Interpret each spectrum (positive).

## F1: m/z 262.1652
[59.0483,15] (C3H7O+)
[60.0797,6]
[80.9452,3]
[85.0281,100] (C4H5O2+)
[136.9304,5]
[145.0496,26] (C6H9O4+)
[164.9237,5]
[185.0754,7]
[194.8812,4]
[204.9102,3]
[216.9928,6]
[223.0346,6]
[226.8994,4]
[244.9229,7]
[262.1658,65] (C12H24NO5+ (precursor))
Call: acylcarnitine; CAR 5:0;O; C12H23NO5; [M+H]+. The places of the oxygens and of any double bond are not determined. It comes off at 3.3 min.

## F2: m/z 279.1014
[56.0491,16] (C3H6N+)
[61.0084,17]
[84.0450,40] (C4H6NO+)
[84.9594,5]
[87.0274,8] (C4H7S+)
[104.0533,95] (C4H10NS+)
[130.0483,32]
[133.0315,100] (C5H9O2S+)
[150.0590,62] (C5H12NO2S+)
[164.9322,4]
[165.9733,8]
[168.0646,21] (C8H10NO3+)
[170.0641,7] (C8H12NOS+)
[178.8776,6]
[180.9414,9]
[180.9876,7]
[189.0430,16]
[196.9013,11]
[198.9090,14]
[200.8981,9]
[204.9038,6]
[210.8439,14]
[216.0676,7]
[224.8764,12]
[228.9531,10]
[232.8403,5]
[233.0722,11]
[260.8637,8]
[262.0789,13]
[279.0988,5] (C10H19N2O5S+ (precursor))
Call: Level 3: C10H18N2O5S | [M+H]+ | gamma-Glutamylmethionine or isomer | CSCCC(NC(=O)CCC(N)C(=O)O)C(=O)O. (Organic acids and derivatives > Carboxylic acids and derivatives). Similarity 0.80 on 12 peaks. It comes off at 4.0 min.

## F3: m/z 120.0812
[65.0401,2]
[77.0397,6] (C6H5+ (C2H5N lost))
[91.0551,3] (C7H7+ (CH3N lost))
[93.0698,13] (C7H9+ (HCN lost))
[102.0470,3]
[103.0547,65] (C8H7+ (NH3 lost))
[120.0809,100] (C8H10N+ (precursor))
Call: Ion formula C8H10N+; adduct and structure open. It comes off at 4.1 min.

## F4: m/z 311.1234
[56.0502,10]
[84.0441,9] (C4H6NO+)
[120.8808,7]
[123.0443,13] (C7H7O2+)
[130.0479,9]
[136.0759,80] (C8H10NO+)
[136.9299,4]
[147.0416,8]
[148.0276,5]
[165.0546,100] (C9H9O3+)
[182.0818,60] (C9H12NO3+)
[182.9502,4]
[196.9369,7]
[202.0873,21] (C12H12NO2+)
[210.8535,8]
[217.0147,3]
[223.0934,6]
[228.0659,4]
[228.9410,4]
[242.8893,5]
[246.9888,5]
[255.3209,4]
[274.8535,3]
[274.8709,4]
[294.0975,5] (C14H16NO6+ (NH3 lost))
[306.1789,11]
Call: Level 3: C14H18N2O6 | [M+H]+ | Glutamyltyrosine or isomer | NC(CCC(O)=NC(Cc1ccc(O)cc1)C(=O)O)C(=O)O. Class: Carboxylic acids and derivatives. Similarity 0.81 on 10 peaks. It comes off at 4.6 min.

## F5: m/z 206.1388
[58.0650,18] (C3H8N+)
[59.0486,6] (C3H7O+)
[74.0242,7] (C2H4NO2+)
[74.9317,5]
[76.0756,100] (C3H10NO+)
[83.0464,4]
[84.9592,9]
[102.0553,13] (C4H8NO2+)
[103.0563,4]
[103.0754,4] (C5H11O2+)
[113.0588,4] (C6H9O2+ (C3H11NO2 lost))
[120.0634,6]
[127.9538,3]
[147.0913,4]
[155.9797,7]
[156.9700,4]
[170.1182,16] (C9H16NO2+ (2 H2O lost))
[170.9770,5]
[188.1262,12]
[206.1387,11] (C9H20NO4+ (precursor))
Call: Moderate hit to Dexpanthenol, CC(C)(CO)C(O)C(=O)NCCCO; C9H19NO4 as [M+H]+. The formula is firmer than the structure. Class: Fatty Acyls. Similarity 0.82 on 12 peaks. It comes off at 4.8 min.

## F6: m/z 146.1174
[55.0538,37] (C4H7+ (C3H9NO2 lost))
[59.0497,5] (C3H7O+ (C4H9NO lost))
[68.9836,4]
[72.0811,8] (C4H10N+ (C3H6O2 lost))
[83.0862,3]
[84.9582,35]
[86.0936,18]
[88.0006,10]
[90.9019,5]
[100.0792,3]
[100.1117,100] (C6H14N+ (CH2O2 lost))
[112.1122,10]
[113.9902,5]
[114.9675,10]
[115.0036,6]
[115.9932,9]
[118.9358,17]
[130.0614,13]
Call: Ion formula C7H16NO2+; adduct and structure open. Class: Carboxylic acids and derivatives. It comes off at 5.3 min.

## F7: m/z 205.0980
[90.0436,3]
[117.0581,3]
[118.0658,15] (C8H8N+ (C3H5NO2 lost))
[130.0619,5]
[132.0827,4]
[142.0682,4]
[144.0444,3] (C9H6NO+ (C2H7NO lost))
[144.0811,23] (C10H10N+ (CH3NO2 lost))
[146.0605,100] (C9H8NO+ (C2H5NO lost))
[154.9766,6]
[159.0915,13] (C10H11N2+ (CH2O2 lost))
[170.0600,6] (C11H8NO+ (H2O + NH3 lost))
[188.0708,74] (C11H10NO2+ (NH3 lost))
Call: Putatively Tryptophan (C11H12N2O2, [M+H]+): NC(Cc1c[nH]c2ccccc12)C(=O)O The spectrum does not separate it from O=C(O)CNCc1c[nH]c2ccccc12. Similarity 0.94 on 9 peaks. It comes off at 5.5 min.

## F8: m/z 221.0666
[68.9979,12] (C3HO2+)
[84.9596,5]
[86.0939,3]
[111.0079,31] (C5H3O3+)
[115.0007,5]
[115.0388,36] (C5H7O3+)
[129.0184,49] (C5H5O4+ (C3H8O3 lost))
[139.0027,100]
[143.9691,5]
[156.9281,3]
[157.0138,6] (C6H5O5+ (C2H8O2 lost))
[157.0502,36] (C7H9O4+ (CH2O2 + H2O lost))
[175.0911,4]
[185.0444,10] (C8H9O5+ (2 H2O lost))
Call: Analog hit: Citric acid | O=C(O)CC(O)(CC(=O)O)C(=O)O | [M+H]+ | delta +28.0313 | +C2H4. (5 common, 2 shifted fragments) So [M+H]+ of C8H12O7. The formula is firmer than the structure. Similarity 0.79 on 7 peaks. It comes off at 5.6 min.

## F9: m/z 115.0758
[55.0544,10] (C4H7+ (C2H4O2 lost))
[58.9528,6]
[68.9820,12]
[69.0701,100] (C5H9+ (CH2O2 lost))
[73.0641,22] (C4H9O+ (C2H2O lost))
[97.0655,13] (C6H9O+ (H2O lost))
[115.0759,16] (C6H11O2+ (precursor))
Call: C6H11O2+; most likely C6H10O2 as [M+H]+. No structure assigned. Class: Lactones. It comes off at 6.0 min.
Candidates for C6H10O2 [M+H]+, with the chance of each: Caprolactone, O=C1CCCCCO1 (0.38) | 5-Hexanolide, CC1CCCC(=O)O1 (0.07) | Gamma-Caprolactone, CCC1CCC(=O)O1 (0.05) | not listed (0.50)

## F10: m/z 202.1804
[61.0288,4]
[86.0956,23] (C5H12N+)
[100.1131,27] (C6H14N+)
[117.9232,5]
[134.9414,4]
[142.1598,100] (C9H20N+ (C2H4O2 lost))
[166.9917,4]
[170.0408,6]
[202.1796,79] (C11H24NO2+ (precursor))
Call: C11H24NO2+; most likely C11H23NO2 as [M+H]+. No structure assigned. Class: Carboxylic acids and derivatives. It comes off at 6.2 min.

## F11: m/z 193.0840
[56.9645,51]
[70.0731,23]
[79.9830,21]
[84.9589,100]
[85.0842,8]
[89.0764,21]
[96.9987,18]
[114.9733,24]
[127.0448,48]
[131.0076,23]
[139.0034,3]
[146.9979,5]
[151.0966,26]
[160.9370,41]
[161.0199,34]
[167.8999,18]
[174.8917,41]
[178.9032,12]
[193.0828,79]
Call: No annotation. It comes off at 7.0 min.

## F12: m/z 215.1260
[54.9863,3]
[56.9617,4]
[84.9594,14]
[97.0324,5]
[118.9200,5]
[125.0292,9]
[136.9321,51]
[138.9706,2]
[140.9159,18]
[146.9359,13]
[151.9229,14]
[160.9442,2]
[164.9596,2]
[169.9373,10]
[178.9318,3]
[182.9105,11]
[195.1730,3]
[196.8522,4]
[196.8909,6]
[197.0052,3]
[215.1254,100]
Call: No annotation. It comes off at 7.0 min.

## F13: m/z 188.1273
[55.0160,11]
[55.0557,42]
[57.0673,13]
[67.0549,24] (C5H7+)
[69.0307,10]
[69.0695,27] (C5H9+)
[79.0533,30] (C6H7+)
[83.0847,60] (C6H11+)
[84.9596,7]
[85.0129,13]
[91.0519,21]
[93.0706,10] (C7H9+ (C2H9NO3 lost))
[97.1012,57] (C7H13+ (C2H5NO3 lost))
[98.9452,10]
[100.1133,13] (C6H14N+ (C3H4O3 lost))
[107.0859,45] (C8H11+ (CH7NO3 lost))
[124.1121,33] (C8H14N+ (CH2O2 + H2O lost))
[124.9643,6]
[125.0957,42] (C8H13O+ (CH5NO2 lost))
[132.9026,5]
[132.9429,23]
[135.0796,100] (C9H11O+ (2 H2O + NH3 lost))
[142.1236,68] (C8H16NO+ (CH2O2 lost))
[146.8958,6]
[152.1070,63] (C9H14NO+ (2 H2O lost))
[153.0916,38] (C9H13O2+ (H2O + NH3 lost))
[170.1178,15] (C9H16NO2+ (H2O lost))
[170.9393,4]
Call: C9H18NO3+; most likely C9H17NO3 as [M+H]+. No structure assigned. It comes off at 8.5 min.

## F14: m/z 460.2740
[72.0787,6]
[73.0284,100] (C3H5O2+)
[88.9738,3]
[89.0598,75] (C4H9O2+)
[117.0551,12] (C5H9O3+)
[117.0951,13]
[131.0666,6]
[133.0859,81] (C6H13O3+)
[161.0767,6]
[175.0939,7]
[177.1106,23]
[181.0164,8]
[189.0031,4]
[205.1075,13] (C9H17O5+)
[212.0553,9] (C9H10NO5+)
[214.0922,11] (C6H16NO7+)
[221.1390,5] (C10H21O5+)
[228.1262,3]
[249.9669,10]
[265.1527,3]
[269.1678,4]
[279.9662,18]
[371.2305,8]
[378.8053,3]
[388.1402,3]
[394.8827,4]
[413.8936,7]
[415.2534,21] (C18H39O10+ (CH3NO lost))
[415.2866,10]
[432.1057,17]
[433.2355,8]
Call: C19H42NO11+; most likely C19H38O11 as [M+NH4]+. No structure assigned. It comes off at 8.7 min.
Candidates for C19H38O11 [M+NH4]+, with the chance of each: O=COCCOCCOCCOCCOCCOCCOCCOCCOCCO (in silico) (0.21) | not listed (0.79)

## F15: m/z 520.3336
[87.0441,8] (C4H7O2+)
[89.0597,100] (C4H9O2+)
[117.0889,5]
[131.0701,6] (C6H11O3+)
[133.0877,55]
[143.0849,5] (C11H11+)
[161.1162,3]
[177.1121,12] (C8H17O4+)
[221.1381,5] (C10H21O5+)
[271.0773,3]
[272.0807,3]
[353.2159,3]
[380.7063,6]
[462.9671,3]
[503.3079,5] (C22H47O12+ (NH3 lost))
Call: Ion formula C22H50NO12+; adduct and structure open. Class: Organooxygen compounds. It comes off at 8.8 min.

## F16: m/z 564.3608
[53.0392,4]
[59.0480,4]
[71.0486,5]
[79.0564,7]
[83.0490,11]
[87.0415,5]
[89.0598,100] (C4H9O2+)
[107.0490,6]
[117.0871,7]
[133.0861,86] (C6H13O3+)
[144.0928,3]
[177.1131,28] (C8H17O4+)
[179.1246,4]
[186.0977,3]
[195.0970,6]
[219.1234,4]
[221.1370,10]
[239.1449,4]
[309.1927,4] (C14H29O7+)
[354.2072,4]
[371.2223,6]
[373.1989,5]
[517.3015,4]
Call: Formula C24H50O13, ion [M+NH4]+. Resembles dodecaethylene glycol (OCCOCCOCCOCCOCCOCCOCCOCCOCCOCCOCCOCCO) but not peak for peak; possibly an isomer. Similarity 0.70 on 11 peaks. It comes off at 9.1 min.

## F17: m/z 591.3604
[83.0484,3]
[89.0602,100] (C4H9O2+)
[133.0865,50] (C6H13O3+)
[136.0894,4]
[140.9035,4]
[157.1008,4]
[158.0804,6]
[163.1103,4]
[177.1129,17] (C8H17O4+)
[179.1061,3]
[221.1354,4]
[247.1304,3]
[297.1843,3]
[427.2619,5]
[507.2398,4]
Call: [M+H]+ of C26H54O14. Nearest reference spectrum HO-PEG13-OH, OCCOCCOCCOCCOCCOCCOCCOCCOCCOCCOCCOCCOCCO; the fit is partial, so an isomer is as likely. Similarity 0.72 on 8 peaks. It comes off at 9.3 min.

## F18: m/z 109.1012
[55.0539,10] (C4H7+ (C4H6 lost))
[67.0542,100] (C5H7+ (C3H6 lost))
[69.0706,8] (C5H9+ (C3H4 lost))
[76.9280,8]
[76.9995,11]
[77.0213,4]
[79.0141,10]
[79.0537,3]
[81.0701,35] (C6H9+ (C2H4 lost))
[90.9493,4]
[109.1011,49] (C8H13+ (precursor))
Call: Ion formula C8H13+; adduct and structure open. It comes off at 9.4 min.

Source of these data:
Organism or sample type: Mus musculus
MS platform: 6545 Q-TOF LC/MS
Sample: material: bronchoalveolar lavage fluid; treatment: ARDS, sham treatment; latitude and longitude as deposited: 40.00 N, 83.02 W; health: ARDS; extract: chloroform-methanol-water (1:3:1)
Title: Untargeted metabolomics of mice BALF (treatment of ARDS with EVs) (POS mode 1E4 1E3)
Tags: BALF, Mouse, ARDS, lung inflammation, Extracellular vesicles
Repository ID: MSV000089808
